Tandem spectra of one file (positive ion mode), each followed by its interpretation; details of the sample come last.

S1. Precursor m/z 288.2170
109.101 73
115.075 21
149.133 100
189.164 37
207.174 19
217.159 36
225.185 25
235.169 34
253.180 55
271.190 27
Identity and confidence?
Likely formula C15H26O4 ([M+NH4]+, ion C15H30NO4+). Eluted at 7.8 min.
Peaks:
- m/z 271.190 C15H27O4+
- m/z 253.180 C15H25O3+
- m/z 235.169 C15H23O2+
- m/z 225.185 C14H25O2+
- m/z 217.159 C15H21O+
- m/z 207.174 C14H23O+
- m/z 189.164 C14H21+
- m/z 149.133 C11H17+
- m/z 115.075 C6H11O2+
- m/z 109.101 C8H13+

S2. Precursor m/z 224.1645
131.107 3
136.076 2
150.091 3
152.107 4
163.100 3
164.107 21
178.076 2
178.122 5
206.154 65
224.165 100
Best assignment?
Composition C13H22NO2+; not identified further. Eluted at 8.1 min.
Peaks:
- m/z 224.165 precursor
- m/z 206.154 C13H20NO+
- m/z 178.122 C11H16NO+
- m/z 164.107 C10H14NO+
- m/z 152.107 C9H14NO+
- m/z 150.091 C9H12NO+
- m/z 131.107 C7H15O2+

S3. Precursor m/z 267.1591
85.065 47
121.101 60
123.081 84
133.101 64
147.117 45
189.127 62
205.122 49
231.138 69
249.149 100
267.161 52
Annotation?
Composition C15H23O4+; not identified further. Eluted at 8.2 min.
Peaks:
- m/z 267.161 precursor
- m/z 249.149 C15H21O3+
- m/z 231.138 C15H19O2+
- m/z 205.122 C13H17O2+
- m/z 189.127 C13H17O+
- m/z 147.117 C11H15+
- m/z 133.101 C10H13+
- m/z 123.081 C8H11O+
- m/z 121.101 C9H13+
- m/z 85.065 C5H9O+

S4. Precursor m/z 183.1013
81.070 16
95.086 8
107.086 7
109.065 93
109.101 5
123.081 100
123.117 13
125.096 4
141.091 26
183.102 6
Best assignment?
Composition C10H15O3+; not identified further. Eluted at 7.9 min.
Peaks:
- m/z 183.102 precursor
- m/z 141.091 C8H13O2+
- m/z 125.096 C8H13O+
- m/z 123.081 C8H11O+
- m/z 109.101 C8H13+
- m/z 109.065 C7H9O+
- m/z 107.086 C8H11+
- m/z 95.086 C7H11+
- m/z 81.070 C6H9+

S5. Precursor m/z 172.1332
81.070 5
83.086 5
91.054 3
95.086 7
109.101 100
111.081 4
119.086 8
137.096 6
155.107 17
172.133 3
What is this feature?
Likely formula C9H14O2 ([M+NH4]+, ion C9H18NO2+). Eluted at 8.1 min.
Peaks:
- m/z 172.133 precursor
- m/z 155.107 C9H15O2+
- m/z 137.096 C9H13O+
- m/z 119.086 C9H11+
- m/z 109.101 C8H13+
- m/z 95.086 C7H11+
- m/z 83.086 C6H11+
- m/z 81.070 C6H9+

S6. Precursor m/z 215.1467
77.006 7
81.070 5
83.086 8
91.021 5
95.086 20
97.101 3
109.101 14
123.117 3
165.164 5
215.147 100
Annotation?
Likely formula C12H22OS ([M+H]+, ion C12H23OS+). Eluted at 8.1 min.
Peaks:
- m/z 215.147 precursor
- m/z 165.164 C12H21+
- m/z 123.117 C9H15+
- m/z 109.101 C8H13+
- m/z 97.101 C7H13+
- m/z 95.086 C7H11+
- m/z 91.021 C3H7OS+
- m/z 83.086 C6H11+
- m/z 81.070 C6H9+
- m/z 77.006 C2H5OS+

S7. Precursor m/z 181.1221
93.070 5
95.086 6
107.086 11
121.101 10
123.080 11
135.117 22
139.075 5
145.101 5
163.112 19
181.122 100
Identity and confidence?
Level 2: Dihydroactinidiolide | C11H16O2 | [M+H]+ | CC1(C)CCCC2(C)OC(=O)C=C12. Eluted at 8.0 min.
Peaks:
- m/z 181.122 precursor
- m/z 163.112 C11H15O+
- m/z 145.101 C11H13+
- m/z 139.075 C8H11O2+
- m/z 135.117 C10H15+
- m/z 123.080 C8H11O+
- m/z 121.101 C9H13+
- m/z 107.086 C8H11+
- m/z 95.086 C7H11+
- m/z 93.070 C7H9+

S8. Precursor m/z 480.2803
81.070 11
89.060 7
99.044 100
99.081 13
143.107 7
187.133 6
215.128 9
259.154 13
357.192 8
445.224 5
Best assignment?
Likely formula C22H38O10 ([M+NH4]+, ion C22H42NO10+). Eluted at 8.3 min.
Peaks:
- m/z 259.154 C13H23O5+
- m/z 215.128 C11H19O4+
- m/z 187.133 C10H19O3+
- m/z 143.107 C8H15O2+
- m/z 99.081 C6H11O+
- m/z 99.044 C5H7O2+
- m/z 89.060 C4H9O2+
- m/z 81.070 C6H9+

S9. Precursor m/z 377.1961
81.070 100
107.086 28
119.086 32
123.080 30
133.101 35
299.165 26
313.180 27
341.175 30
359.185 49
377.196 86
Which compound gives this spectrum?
Composition C21H29O6+; not identified further. Eluted at 7.8 min.
Peaks:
- m/z 377.196 precursor
- m/z 359.185 C21H27O5+
- m/z 341.175 C21H25O4+
- m/z 313.180 C20H25O3+
- m/z 299.165 C19H23O3+
- m/z 133.101 C10H13+
- m/z 123.080 C8H11O+
- m/z 119.086 C9H11+
- m/z 107.086 C8H11+
- m/z 81.070 C6H9+

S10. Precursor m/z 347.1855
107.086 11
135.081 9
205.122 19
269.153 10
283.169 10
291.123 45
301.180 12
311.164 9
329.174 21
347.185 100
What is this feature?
Composition C20H27O5+; not identified further. Eluted at 8.1 min.
Peaks:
- m/z 347.185 precursor
- m/z 329.174 C20H25O4+
- m/z 311.164 C20H23O3+
- m/z 301.180 C19H25O3+
- m/z 291.123 C16H19O5+
- m/z 283.169 C19H23O2+
- m/z 269.153 C18H21O2+
- m/z 205.122 C13H17O2+
- m/z 135.081 C9H11O+
- m/z 107.086 C8H11+

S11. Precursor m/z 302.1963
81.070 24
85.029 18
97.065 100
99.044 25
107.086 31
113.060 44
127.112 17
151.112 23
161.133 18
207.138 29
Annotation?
Composition C15H28NO5+; not identified further. Eluted at 7.8 min.
Peaks:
- m/z 207.138 C13H19O2+
- m/z 161.133 C12H17+
- m/z 151.112 C10H15O+
- m/z 127.112 C8H15O+
- m/z 113.060 C6H9O2+
- m/z 107.086 C8H11+
- m/z 99.044 C5H7O2+
- m/z 97.065 C6H9O+
- m/z 85.029 C4H5O2+
- m/z 81.070 C6H9+

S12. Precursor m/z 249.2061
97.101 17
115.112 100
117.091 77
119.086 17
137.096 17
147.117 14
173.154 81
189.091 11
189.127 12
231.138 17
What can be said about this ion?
Likely formula C13H28O4 ([M+H]+, ion C13H29O4+). Likely class: Organooxygen compounds. Eluted at 8.2 min.
Peaks:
- m/z 173.154 C10H21O2+
- m/z 147.117 C11H15+
- m/z 119.086 C9H11+
- m/z 117.091 C6H13O2+
- m/z 115.112 C7H15O+
- m/z 97.101 C7H13+

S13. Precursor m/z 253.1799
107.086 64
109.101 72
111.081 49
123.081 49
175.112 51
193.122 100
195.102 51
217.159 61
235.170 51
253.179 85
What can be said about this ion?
Composition C15H25O3+; not identified further. Eluted at 7.8 min.
Peaks:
- m/z 253.179 precursor
- m/z 235.170 C15H23O2+
- m/z 217.159 C15H21O+
- m/z 195.102 C11H15O3+
- m/z 193.122 C12H17O2+
- m/z 175.112 C12H15O+
- m/z 123.081 C8H11O+
- m/z 111.081 C7H11O+
- m/z 109.101 C8H13+
- m/z 107.086 C8H11+

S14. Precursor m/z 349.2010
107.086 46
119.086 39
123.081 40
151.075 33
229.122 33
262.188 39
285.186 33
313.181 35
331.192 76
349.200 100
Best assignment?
Likely formula C20H28O5 ([M+H]+, ion C20H29O5+). Eluted at 8.1 min.
Peaks:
- m/z 349.200 precursor
- m/z 331.192 C20H27O4+
- m/z 313.181 C20H25O3+
- m/z 285.186 C19H25O2+
- m/z 229.122 C15H17O2+
- m/z 151.075 C9H11O2+
- m/z 123.081 C8H11O+
- m/z 119.086 C9H11+
- m/z 107.086 C8H11+

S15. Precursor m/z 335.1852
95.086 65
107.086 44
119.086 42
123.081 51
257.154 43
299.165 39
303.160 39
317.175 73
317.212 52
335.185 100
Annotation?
Composition C19H27O5+; not identified further. Eluted at 7.8 min.
Peaks:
- m/z 335.185 precursor
- m/z 317.175 C19H25O4+
- m/z 303.160 C18H23O4+
- m/z 299.165 C19H23O3+
- m/z 257.154 C17H21O2+
- m/z 123.081 C8H11O+
- m/z 119.086 C9H11+
- m/z 107.086 C8H11+
- m/z 95.086 C7H11+

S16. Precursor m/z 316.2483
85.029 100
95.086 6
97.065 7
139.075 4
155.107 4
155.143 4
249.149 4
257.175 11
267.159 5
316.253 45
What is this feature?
[M+H]+ of CAR 10:0, C17H33NO4 (rule-based lipid annotation). Eluted at 7.9 min.
Peaks:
- m/z 257.175 C14H25O4+
- m/z 155.143 C10H19O+
- m/z 139.075 C8H11O2+
- m/z 97.065 C6H9O+
- m/z 95.086 C7H11+
- m/z 85.029 C4H5O2+

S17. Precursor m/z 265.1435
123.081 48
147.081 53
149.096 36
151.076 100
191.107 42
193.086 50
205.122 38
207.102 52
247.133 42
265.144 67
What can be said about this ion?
Composition C15H21O4+; not identified further. Eluted at 7.8 min.
Peaks:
- m/z 265.144 precursor
- m/z 247.133 C15H19O3+
- m/z 207.102 C12H15O3+
- m/z 205.122 C13H17O2+
- m/z 193.086 C11H13O3+
- m/z 191.107 C12H15O2+
- m/z 151.076 C9H11O2+
- m/z 149.096 C10H13O+
- m/z 147.081 C10H11O+
- m/z 123.081 C8H11O+

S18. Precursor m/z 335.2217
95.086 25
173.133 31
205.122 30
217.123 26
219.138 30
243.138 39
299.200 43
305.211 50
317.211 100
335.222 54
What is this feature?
Composition C20H31O4+; not identified further. Eluted at 8.2 min.
Peaks:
- m/z 335.222 precursor
- m/z 317.211 C20H29O3+
- m/z 305.211 C19H29O3+
- m/z 299.200 C20H27O2+
- m/z 219.138 C14H19O2+
- m/z 217.123 C14H17O2+
- m/z 205.122 C13H17O2+
- m/z 173.133 C13H17+
- m/z 95.086 C7H11+

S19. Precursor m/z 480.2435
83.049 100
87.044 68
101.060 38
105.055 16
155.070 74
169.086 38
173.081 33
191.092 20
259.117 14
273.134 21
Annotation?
Likely formula C21H34O11 ([M+NH4]+, ion C21H38NO11+). Likely class: Carboxylic acids and derivatives. Eluted at 7.9 min.
Peaks:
- m/z 273.134 C13H21O6+
- m/z 259.117 C12H19O6+
- m/z 191.092 C8H15O5+
- m/z 173.081 C8H13O4+
- m/z 169.086 C9H13O3+
- m/z 155.070 C8H11O3+
- m/z 105.055 C4H9O3+
- m/z 101.060 C5H9O2+
- m/z 87.044 C4H7O2+
- m/z 83.049 C5H7O+

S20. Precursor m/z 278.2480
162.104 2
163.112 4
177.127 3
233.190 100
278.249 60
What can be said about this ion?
Composition C18H32NO+; not identified further. Likely class: Benzene and substituted derivatives. Eluted at 8.2 min.
Peaks:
- m/z 278.249 precursor
- m/z 233.190 C16H25O+
- m/z 163.112 C11H15O+

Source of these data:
Source given for the study: environmental samples
Mass spectrometer: Q Exactive
Study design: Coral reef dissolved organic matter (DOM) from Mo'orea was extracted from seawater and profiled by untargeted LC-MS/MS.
Method: Q Exactive LC-MS/MS, PPL extract
Setting: coral reef, Mo'orea
Material: seawater DOM (PPL extract)
Project: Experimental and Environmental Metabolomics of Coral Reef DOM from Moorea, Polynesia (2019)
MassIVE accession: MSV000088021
